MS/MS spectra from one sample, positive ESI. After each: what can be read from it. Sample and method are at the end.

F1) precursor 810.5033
120.966; 30
164.009; 83 = C2H8NNaO4P+
361.274; 8 = C23H37O3+
463.222; 12
647.500; 12
648.501; 9
669.485; 100
670.489; 52
671.498; 21
767.464; 32 = C43H69NaO8P+ (loss of C2H5N)
768.468; 15
769.478; 9
808.485; 35
810.502; 58 = C45H74NNaO8P+ precursor
Assignment: Ion C45H74NNaO8P+, likely [M+Na]+ of C45H74NO8P; structure open. Likely class: Glycerophospholipids. Retention time: 9.2 min.

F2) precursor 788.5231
91.055; 6 = C7H7+
105.069; 5 = C8H9+
119.086; 6 = C9H11+
133.101; 10 = C10H13+
171.117; 4 = C13H15+
175.149; 4
203.179; 16 = C15H23+
269.225; 5 = C20H29+
330.280; 11 = C22H36NO+
361.275; 51 = C23H37O3+
362.278; 12
647.504; 100 = C43H67O4+
648.508; 44
649.512; 11
Assignment: Lipid: PE 40:8 (C45H74NO8P, [M+H]+). Retention time: 7.5 min.

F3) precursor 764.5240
123.116; 4 = C9H15+
133.101; 4 = C10H13+
181.084; 4
203.180; 14 = C15H23+
263.236; 8 = C18H31O+
306.279; 6 = C20H36NO+
330.282; 4
337.274; 43 = C21H37O3+
338.279; 7
361.277; 4
391.282; 4 = C24H39O4+
623.506; 100 = C41H67O4+
624.508; 49
625.512; 12
Assignment: phosphatidylethanolamine; PE 38:6; C43H74NO8P; [M+H]+. Retention time: 9.2 min.

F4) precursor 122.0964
66.046; 1
77.038; 5 = C6H5+ (loss of C2H7N)
79.055; 12 = C6H7+ (loss of C2H5N)
80.051; 2
81.067; 4
91.995; 2
92.050; 4 = C6H6N+ (loss of C2H6)
94.065; 3 = C6H8N+ (loss of C2H4)
95.049; 2
105.045; 14
106.066; 27 = C7H8N+ (loss of CH4)
107.073; 25
120.081; 16
122.096; 100 = C8H12N+ precursor
Assignment: Ion C8H12N+, likely [M+H]+ of C8H11N; structure open. Retention time: 9.2 min.
Chance of each structure for C8H11N [M+H]+: 2,4,6-Trimethylpyridine, Cc1cc(C)nc(C)c1: 21%; 3,5-Xylidine, Cc1cc(C)cc(N)c1: 4%; 2,3-Xylidine, Cc1cccc(N)c1C: 3%; 2,4-Dimethylaniline, Cc1ccc(N)c(C)c1: 3%; other: 69%

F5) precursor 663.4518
383.140; 10 = C22H24O4P+
439.202; 31 = C26H32O4P+
440.206; 10
441.206; 2
495.265; 100 = C30H40O4P+
496.268; 33
497.272; 5
551.327; 64 = C34H48O4P+
552.331; 23
553.337; 4
607.388; 35 = C38H56O4P+ (loss of C4H8)
608.394; 15
609.392; 2
663.453; 15 = C42H64O4P+ precursor
Assignment: Neutral formula C42H63O4P ([M+H]+); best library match Tris(2,4-di-tert-butylphenyl)phosphate, SMILES CC(C)(C)c1ccc(OP(=O)(Oc2ccc(C(C)(C)C)cc2C(C)(C)C)Oc2ccc(C(C)(C)C)cc2C(C)(C)C)c(C(C)(C)C)c1. Retention time: 8.6 min.

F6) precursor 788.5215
119.085; 17 = C9H11+
120.966; 21
164.008; 50
203.180; 18 = C15H23+
361.274; 57 = C23H37O3+
362.278; 16
623.503; 17
645.485; 58
646.487; 31
647.503; 100 = C43H67O4+
648.505; 51 = C39H71NO4P+
649.514; 29
743.461; 31 = C43H68O8P+ (loss of C2H7N)
786.506; 31
Assignment: PE 40:8, C45H74NO8P, [M+H]+; phosphatidylethanolamine by its class-specific fragments. Retention time: 9.2 min.

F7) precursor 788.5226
123.044; 10
181.088; 7
184.076; 10 = C12H10NO+
203.180; 20 = C15H23+
209.085; 8
255.121; 8 = C13H19O5+
330.281; 20 = C22H36NO+
361.275; 50
362.280; 15
647.506; 100 = C43H67O4+
648.510; 36
649.514; 26
650.524; 7
786.505; 8
Assignment: Composition C45H75NO8P+; not identified further. Likely class: Glycerophospholipids. Retention time: 9.3 min.

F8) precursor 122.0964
66.047; 3
77.040; 4
79.055; 8 = C6H7+ (loss of C2H5N)
92.049; 2 = C6H6N+ (loss of C2H6)
94.064; 4 = C6H8N+ (loss of C2H4)
95.074; 2
105.046; 6
106.066; 29 = C7H8N+ (loss of CH4)
107.073; 24
108.077; 5
120.080; 14
122.097; 100 = C8H12N+ precursor
Assignment: Composition C8H12N+; not identified further. Likely class: Pyridines and derivatives. Retention time: 8.9 min.

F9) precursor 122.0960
77.040; 4
79.056; 17
105.043; 4
106.065; 37 = C7H8N+ (loss of CH4)
107.072; 7
120.082; 7
122.096; 100 = C8H12N+ precursor
Assignment: Ion C8H12N+, likely [M+H]+ of C8H11N; structure open. Retention time: 8.8 min.
Chance of each structure for C8H11N [M+H]+: 2,4,6-Trimethylpyridine, Cc1cc(C)nc(C)c1: 38%; 2,3,6-trimethylpyridine, Cc1ccc(C)c(C)n1: 4%; other: 58%

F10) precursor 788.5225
105.070; 6 = C8H9+
119.086; 11 = C9H11+
121.101; 6 = C9H13+
131.086; 6 = C10H11+
133.101; 8 = C10H13+
147.118; 5 = C11H15+
203.179; 19 = C15H23+
269.227; 8 = C20H29+
330.281; 14
361.274; 51 = C23H37O3+
362.279; 13
647.503; 100 = C43H67O4+
648.507; 49
649.510; 13
Assignment: phosphatidylethanolamine; PE 40:8; C45H74NO8P; [M+H]+. Retention time: 7.4 min.

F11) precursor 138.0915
80.052; 3
94.066; 19 = C6H8N+ (loss of C2H4O)
95.073; 14
106.065; 5 = C7H8N+ (loss of CH4O)
108.082; 11
109.090; 4
110.095; 6 = C7H12N+ (loss of CO)
120.080; 7 = C8H10N+ (loss of H2O)
121.088; 31
122.060; 4 = C7H8NO+ (loss of CH4)
123.069; 7
136.074; 6
136.110; 7
138.091; 100 = C8H12NO+ precursor
Assignment: Ion C8H12NO+, likely [M+H]+ of C8H11NO; structure open. Retention time: 9.1 min.

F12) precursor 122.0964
77.038; 7 = C6H5+ (loss of C2H7N)
79.055; 19 = C6H7+ (loss of C2H5N)
81.072; 5
105.045; 7
106.065; 31 = C7H8N+ (loss of CH4)
107.073; 25
120.081; 9
122.096; 100 = C8H12N+ precursor
Assignment: Composition C8H12N+; not identified further. Likely class: Pyridines and derivatives. Retention time: 8.3 min.

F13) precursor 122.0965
77.038; 7 = C6H5+ (loss of C2H7N)
79.055; 13 = C6H7+ (loss of C2H5N)
80.051; 4
81.070; 4 = C6H9+ (loss of C2H3N)
94.065; 3 = C6H8N+ (loss of C2H4)
105.047; 4
106.064; 32 = C7H8N+ (loss of CH4)
107.072; 15
108.072; 3
120.080; 13
122.096; 100 = C8H12N+ precursor
Assignment: Composition C8H12N+; not identified further. Retention time: 8.9 min.

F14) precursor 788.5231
119.086; 9 = C9H11+
123.042; 9
164.008; 15
184.075; 9 = C12H10NO+
203.180; 24 = C15H23+
330.280; 13 = C22H36NO+
361.275; 51
362.279; 11
645.483; 16
646.483; 7
647.503; 100 = C43H67O4+
648.509; 33
649.515; 21 = C43H69O4+
786.502; 10
Assignment: Composition C45H75NO8P+; not identified further. Likely class: Glycerophospholipids. Retention time: 9.3 min.

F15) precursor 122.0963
66.047; 3
77.038; 8 = C6H5+ (loss of C2H7N)
79.054; 16 = C6H7+ (loss of C2H5N)
81.069; 3 = C6H9+ (loss of C2H3N)
95.048; 3
95.069; 2
105.045; 6
106.065; 31 = C7H8N+ (loss of CH4)
107.073; 19
108.074; 4
120.079; 9
122.096; 100 = C8H12N+ precursor
Assignment: Composition C8H12N+; not identified further. Retention time: 8.2 min.

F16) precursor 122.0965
77.041; 6
79.054; 9 = C6H7+ (loss of C2H5N)
80.062; 3
81.071; 3
92.051; 4
95.051; 3
105.044; 9
106.066; 23 = C7H8N+ (loss of CH4)
107.072; 26
108.081; 3 = C7H10N+ (loss of CH2)
118.066; 2
120.082; 6
122.097; 100 = C8H12N+ precursor
Assignment: Ion C8H12N+, likely [M+H]+ of C8H11N; structure open. Retention time: 7.6 min.
Chance of each structure for C8H11N [M+H]+: 2,4,6-Trimethylpyridine, Cc1cc(C)nc(C)c1: 38%; 2,3,6-trimethylpyridine, Cc1ccc(C)c(C)n1: 4%; other: 58%

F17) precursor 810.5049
120.966; 24
164.009; 77
463.225; 14
647.504; 16
648.508; 10
669.487; 100
670.490; 46
671.500; 26
672.501; 11
767.462; 27 = C43H69NaO8P+ (loss of C2H5N)
768.465; 16
769.476; 9
808.484; 52
810.505; 53 = C45H74NNaO8P+ precursor
Assignment: Ion C45H74NNaO8P+, likely [M+Na]+ of C45H74NO8P; structure open. Likely class: Glycerophospholipids. Retention time: 9.2 min.

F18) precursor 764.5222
95.086; 5 = C7H11+
133.101; 5 = C10H13+
147.117; 5 = C11H15+
161.133; 5 = C12H17+
181.086; 6 = C10H13O3+
197.077; 5
203.181; 10
263.238; 8 = C18H31O+
337.273; 33 = C21H37O3+
338.277; 5
621.489; 8 = C41H65O4+
623.504; 100 = C41H67O4+
624.507; 43
625.510; 11
Assignment: PE 38:6, C43H74NO8P, [M+H]+; phosphatidylethanolamine by its class-specific fragments. Sum composition; the individual chains are not resolved. Retention time: 9.2 min.

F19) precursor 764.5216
95.086; 7 = C7H11+
123.039; 6
137.057; 6
237.112; 6 = C13H17O4+
255.119; 6
267.124; 8
330.280; 8 = C22H36NO+
337.275; 43
338.278; 9
387.196; 6 = C26H27O3+
621.486; 8
623.505; 100 = C41H67O4+
624.508; 46
625.512; 13
Assignment: Level 3: PE 38:6 | C43H74NO8P | [M+H]+. Retention time: 9.3 min.

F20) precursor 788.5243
95.085; 8 = C7H11+
123.042; 12
133.102; 8 = C10H13+
181.085; 7 = C10H13O3+
195.099; 8
197.079; 7 = C10H13O4+
203.180; 15 = C15H23+
209.080; 9
330.279; 11 = C22H36NO+
361.274; 45 = C23H37O3+
362.279; 12
647.505; 100 = C43H67O4+
648.509; 45
649.510; 15
Assignment: phosphatidylethanolamine; PE 40:8; C45H74NO8P; [M+H]+. Retention time: 7.5 min.

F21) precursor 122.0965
77.039; 6 = C6H5+ (loss of C2H7N)
79.055; 15 = C6H7+ (loss of C2H5N)
92.052; 4
105.046; 5
106.066; 23 = C7H8N+ (loss of CH4)
107.053; 2
107.073; 16
108.077; 4
120.080; 10
122.097; 100 = C8H12N+ precursor
Assignment: Ion C8H12N+, likely [M+H]+ of C8H11N; structure open. Likely class: Pyridines and derivatives. Retention time: 9.3 min.
Chance of each structure for C8H11N [M+H]+: 2,4,6-Trimethylpyridine, Cc1cc(C)nc(C)c1: 38%; 2,3,6-trimethylpyridine, Cc1ccc(C)c(C)n1: 4%; other: 58%

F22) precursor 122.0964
77.036; 3
79.054; 12 = C6H7+ (loss of C2H5N)
80.052; 3
95.051; 5
105.046; 6
106.065; 26 = C7H8N+ (loss of CH4)
107.072; 17
120.081; 14
122.096; 100 = C8H12N+ precursor
Assignment: Composition C8H12N+; not identified further. Likely class: Pyridines and derivatives. Retention time: 7.7 min.

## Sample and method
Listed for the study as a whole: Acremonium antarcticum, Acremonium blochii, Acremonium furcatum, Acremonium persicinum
Mass spectrometer: impact HD
Preparation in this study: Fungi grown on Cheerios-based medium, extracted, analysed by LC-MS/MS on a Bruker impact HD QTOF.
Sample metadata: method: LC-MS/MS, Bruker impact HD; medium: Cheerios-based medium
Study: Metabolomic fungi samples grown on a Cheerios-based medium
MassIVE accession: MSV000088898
